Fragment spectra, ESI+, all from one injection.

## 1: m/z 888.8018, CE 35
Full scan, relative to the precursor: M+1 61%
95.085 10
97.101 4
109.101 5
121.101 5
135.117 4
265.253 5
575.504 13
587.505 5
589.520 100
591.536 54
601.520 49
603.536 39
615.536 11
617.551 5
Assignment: triacylglycerol; TG 53:3; C56H102O6; [M+NH4]+. RT = 765 s.
Peaks:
- 617.551: C40H73O4+
- 615.536: C40H71O4+
- 603.536: C39H71O4+
- 601.520: C39H69O4+
- 591.536: C38H71O4+
- 589.520: C38H69O4+
- 587.505: C38H67O4+
- 575.504: C37H67O4+
- 265.253: C18H33O+
- 135.117: C10H15+
- 121.101: C9H13+
- 109.101: C8H13+
- 97.101: C7H13+
- 95.085: C7H11+

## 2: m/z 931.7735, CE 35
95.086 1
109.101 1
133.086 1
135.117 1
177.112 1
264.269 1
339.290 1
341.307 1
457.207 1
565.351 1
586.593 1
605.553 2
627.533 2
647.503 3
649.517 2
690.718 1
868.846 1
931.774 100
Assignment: Ion C59H104NaO6+, likely [M+Na]+ of C59H104O6; structure open. Class: Glycerolipids. RT = 768 s.
Peaks:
- 931.774: precursor
- 647.503: C41H68NaO4+
- 605.553: C39H73O4+
- 565.351: C33H50NaO6+
- 339.290: C21H39O3+
- 135.117: C10H15+
- 109.101: C8H13+
- 95.086: C7H11+

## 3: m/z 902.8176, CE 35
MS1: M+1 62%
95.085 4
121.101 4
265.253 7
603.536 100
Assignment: triacylglycerol; TG 54:3; C57H104O6; [M+NH4]+. RT = 772 s.
Peaks:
- 603.536: C39H71O4+
- 265.253: C18H33O+
- 121.101: C9H13+
- 95.085: C7H11+

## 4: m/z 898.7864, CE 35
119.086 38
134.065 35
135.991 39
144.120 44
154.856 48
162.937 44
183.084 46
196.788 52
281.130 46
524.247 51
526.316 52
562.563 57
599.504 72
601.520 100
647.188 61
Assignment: Lipid: TG 54:5 (C57H100O6, [M+NH4]+). RT = 773 s.
Peaks:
- 601.520: C39H69O4+
- 599.504: C39H67O4+
- 119.086: C9H11+

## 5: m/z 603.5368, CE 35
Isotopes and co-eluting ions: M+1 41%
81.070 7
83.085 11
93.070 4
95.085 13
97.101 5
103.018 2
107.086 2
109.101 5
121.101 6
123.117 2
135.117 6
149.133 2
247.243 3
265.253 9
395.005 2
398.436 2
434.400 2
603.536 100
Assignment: Ion formula C39H71O4+; adduct and structure open. RT = 774 s.
Peaks:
- 603.536: precursor
- 265.253: C18H33O+
- 247.243: C18H31+
- 149.133: C11H17+
- 135.117: C10H15+
- 123.117: C9H15+
- 121.101: C9H13+
- 109.101: C8H13+
- 107.086: C8H11+
- 97.101: C7H13+
- 95.085: C7H11+
- 93.070: C7H9+
- 83.085: C6H11+
- 81.070: C6H9+

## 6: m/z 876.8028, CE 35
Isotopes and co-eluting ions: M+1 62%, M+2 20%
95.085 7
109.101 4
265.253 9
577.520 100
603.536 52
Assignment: [M+NH4]+ of TG 52:2, C55H102O6 (rule-based lipid annotation). RT = 775 s.
Peaks:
- 603.536: C39H71O4+
- 577.520: C37H69O4+
- 265.253: C18H33O+
- 109.101: C8H13+
- 95.085: C7H11+

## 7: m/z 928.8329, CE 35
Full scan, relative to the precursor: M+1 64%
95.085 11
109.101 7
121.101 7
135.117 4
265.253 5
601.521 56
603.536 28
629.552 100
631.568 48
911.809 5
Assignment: triacylglycerol; TG 56:4; C59H106O6; [M+NH4]+. Only the total of carbons and double bonds is known. RT = 776 s.
Peaks:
- 911.809: C59H107O6+ (loss of NH3)
- 631.568: C41H75O4+
- 629.552: C41H73O4+
- 603.536: C39H71O4+
- 601.521: C39H69O4+
- 265.253: C18H33O+
- 135.117: C10H15+
- 121.101: C9H13+
- 109.101: C8H13+
- 95.085: C7H11+

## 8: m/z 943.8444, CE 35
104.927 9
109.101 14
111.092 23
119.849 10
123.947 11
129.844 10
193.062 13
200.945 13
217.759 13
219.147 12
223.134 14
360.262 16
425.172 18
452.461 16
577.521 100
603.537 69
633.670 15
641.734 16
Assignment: Ion formula C59H111N2O6+; adduct and structure open. Another ion of the same compound would help confirm this. RT = 777 s.
Peaks:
- 603.537: C39H71O4+
- 577.521: C37H69O4+
- 193.062: C9H9N2O3+
- 111.092: C6H11N2+
- 109.101: C8H13+

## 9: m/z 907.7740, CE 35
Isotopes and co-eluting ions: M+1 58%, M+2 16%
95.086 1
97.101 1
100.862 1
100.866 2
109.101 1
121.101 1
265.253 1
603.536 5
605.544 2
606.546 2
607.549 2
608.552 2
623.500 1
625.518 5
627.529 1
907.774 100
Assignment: Ion C57H104NaO6+, likely [M+Na]+ of C57H104O6; structure open. Class: Glycerolipids. RT = 777 s.
Peaks:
- 907.774: precursor
- 623.500: C39H68NaO4+
- 603.536: C39H71O4+
- 265.253: C18H33O+
- 121.101: C9H13+
- 109.101: C8H13+
- 97.101: C7H13+
- 95.086: C7H11+

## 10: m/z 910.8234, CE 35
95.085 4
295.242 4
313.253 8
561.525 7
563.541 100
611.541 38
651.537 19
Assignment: Ion C59H108NO5+, likely [M+NH4]+ of C59H104O5; structure open. Class: Glycerolipids. RT = 779 s.
Peaks:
- 611.541: C41H71O3+
- 563.541: C37H71O3+
- 561.525: C37H69O3+
- 313.253: C22H33O+
- 295.242: C22H31+
- 95.085: C7H11+

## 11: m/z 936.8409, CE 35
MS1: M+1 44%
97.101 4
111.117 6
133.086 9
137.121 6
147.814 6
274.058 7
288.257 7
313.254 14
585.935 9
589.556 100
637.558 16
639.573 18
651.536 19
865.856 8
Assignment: Ion C61H110NO5+, likely [M+NH4]+ of C61H106O5; structure open. Class: Glycerolipids. RT = 782 s.
Peaks:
- 651.536: C43H71O4+
- 639.573: C43H75O3+
- 637.558: C43H73O3+
- 589.556: C39H73O3+
- 313.254: C22H33O+
- 111.117: C8H15+
- 97.101: C7H13+

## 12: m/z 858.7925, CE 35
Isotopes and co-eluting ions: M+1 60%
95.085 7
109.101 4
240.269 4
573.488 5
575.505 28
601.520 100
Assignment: Ion C55H104NO5+, likely [M+NH4]+ of C55H100O5; structure open. Class: Glycerolipids. RT = 783 s.
Peaks:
- 601.520: C39H69O4+
- 575.505: C37H67O4+
- 573.488: C37H65O4+
- 240.269: C16H34N+
- 109.101: C8H13+
- 95.085: C7H11+

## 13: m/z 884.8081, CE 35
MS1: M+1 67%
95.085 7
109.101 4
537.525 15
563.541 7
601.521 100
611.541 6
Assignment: Ion C57H106NO5+, likely [M+NH4]+ of C57H102O5; structure open. Class: Glycerolipids. RT = 783 s.
Peaks:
- 611.541: C41H71O3+
- 601.521: C39H69O4+
- 563.541: C37H71O3+
- 537.525: C35H69O3+
- 109.101: C8H13+
- 95.085: C7H11+

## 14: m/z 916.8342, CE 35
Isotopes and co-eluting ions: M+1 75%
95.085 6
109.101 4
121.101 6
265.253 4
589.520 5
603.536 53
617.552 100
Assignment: Level 3: TG 55:3 | C58H106O6 | [M+NH4]+. Only the total of carbons and double bonds is known. RT = 786 s.
Peaks:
- 617.552: C40H73O4+
- 603.536: C39H71O4+
- 589.520: C38H69O4+
- 265.253: C18H33O+
- 121.101: C9H13+
- 109.101: C8H13+
- 95.085: C7H11+

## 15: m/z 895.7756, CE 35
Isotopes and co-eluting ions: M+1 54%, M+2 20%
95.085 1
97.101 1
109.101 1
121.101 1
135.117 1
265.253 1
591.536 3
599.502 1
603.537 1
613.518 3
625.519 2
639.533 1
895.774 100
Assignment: Ion C56H104NaO6+, likely [M+Na]+ of C56H104O6; structure open. Class: Glycerolipids. RT = 787 s.
Peaks:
- 895.774: precursor
- 639.533: C40H72NaO4+
- 625.519: C39H70NaO4+
- 603.537: C39H71O4+
- 591.536: C38H71O4+
- 265.253: C18H33O+
- 135.117: C10H15+
- 121.101: C9H13+
- 109.101: C8H13+
- 97.101: C7H13+
- 95.085: C7H11+

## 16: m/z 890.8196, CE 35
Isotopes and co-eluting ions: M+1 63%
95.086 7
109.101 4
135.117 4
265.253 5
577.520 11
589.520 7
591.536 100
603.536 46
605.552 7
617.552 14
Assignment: [M+NH4]+ of TG 53:2, C56H104O6 (rule-based lipid annotation). RT = 787 s.
Peaks:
- 617.552: C40H73O4+
- 605.552: C39H73O4+
- 603.536: C39H71O4+
- 591.536: C38H71O4+
- 589.520: C38H69O4+
- 577.520: C37H69O4+
- 265.253: C18H33O+
- 135.117: C10H15+
- 109.101: C8H13+
- 95.086: C7H11+

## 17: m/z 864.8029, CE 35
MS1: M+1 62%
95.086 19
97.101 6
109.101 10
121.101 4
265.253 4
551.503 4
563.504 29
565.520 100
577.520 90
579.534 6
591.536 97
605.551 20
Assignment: triacylglycerol; TG 51:1; C54H102O6; [M+NH4]+. RT = 788 s.
Peaks:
- 605.551: C39H73O4+
- 591.536: C38H71O4+
- 579.534: C37H71O4+
- 577.520: C37H69O4+
- 565.520: C36H69O4+
- 563.504: C36H67O4+
- 551.503: C35H67O4+
- 265.253: C18H33O+
- 121.101: C9H13+
- 109.101: C8H13+
- 97.101: C7H13+
- 95.086: C7H11+

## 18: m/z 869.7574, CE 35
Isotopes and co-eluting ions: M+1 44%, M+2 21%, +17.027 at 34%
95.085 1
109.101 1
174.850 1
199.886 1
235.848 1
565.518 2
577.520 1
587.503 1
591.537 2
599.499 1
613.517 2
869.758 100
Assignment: Ion C54H102NaO6+, likely [M+Na]+ of C54H102O6; structure open. Class: Glycerolipids. RT = 788 s.
Peaks:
- 869.758: precursor
- 613.517: C38H70NaO4+
- 599.499: C37H68NaO4+
- 591.537: C38H71O4+
- 577.520: C37H69O4+
- 109.101: C8H13+
- 95.085: C7H11+

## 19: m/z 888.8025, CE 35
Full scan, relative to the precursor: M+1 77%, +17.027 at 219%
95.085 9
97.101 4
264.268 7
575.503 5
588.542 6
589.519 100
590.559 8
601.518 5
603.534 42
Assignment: Level 3: TG 53:3 | C56H102O6 | [M+NH4]+. RT = 789 s.
Peaks:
- 603.534: C39H71O4+
- 601.518: C39H69O4+
- 589.519: C38H69O4+
- 575.503: C37H67O4+
- 264.268: C18H34N+
- 97.101: C7H13+
- 95.085: C7H11+

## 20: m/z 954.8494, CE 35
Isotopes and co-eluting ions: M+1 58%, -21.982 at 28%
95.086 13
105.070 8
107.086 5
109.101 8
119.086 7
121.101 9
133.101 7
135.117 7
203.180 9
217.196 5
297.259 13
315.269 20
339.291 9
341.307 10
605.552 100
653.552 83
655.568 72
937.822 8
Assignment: Level 3: TG 58:5 | C61H108O6 | [M+NH4]+. RT = 789 s.
Peaks:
- 937.822: C61H109O6+ (loss of NH3)
- 655.568: C43H75O4+
- 653.552: C43H73O4+
- 605.552: C39H73O4+
- 341.307: C24H39N+•
- 315.269: C22H35O+
- 297.259: C22H33+
- 217.196: C16H25+
- 203.180: C15H23+
- 135.117: C10H15+
- 121.101: C9H13+
- 119.086: C9H11+
- 109.101: C8H13+
- 107.086: C8H11+
- 105.070: C8H9+
- 95.086: C7H11+

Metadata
Source: Homo sapiens
MS platform: Obitrap ID-X Tribrid
Run details: time: 2-10 days (fresh, pre-placement); decomposition stage: Fresh; clinical group: deceased body donor; method: reversed-phase C18, positive ESI, lipidomics; material: tibial bone
Dataset: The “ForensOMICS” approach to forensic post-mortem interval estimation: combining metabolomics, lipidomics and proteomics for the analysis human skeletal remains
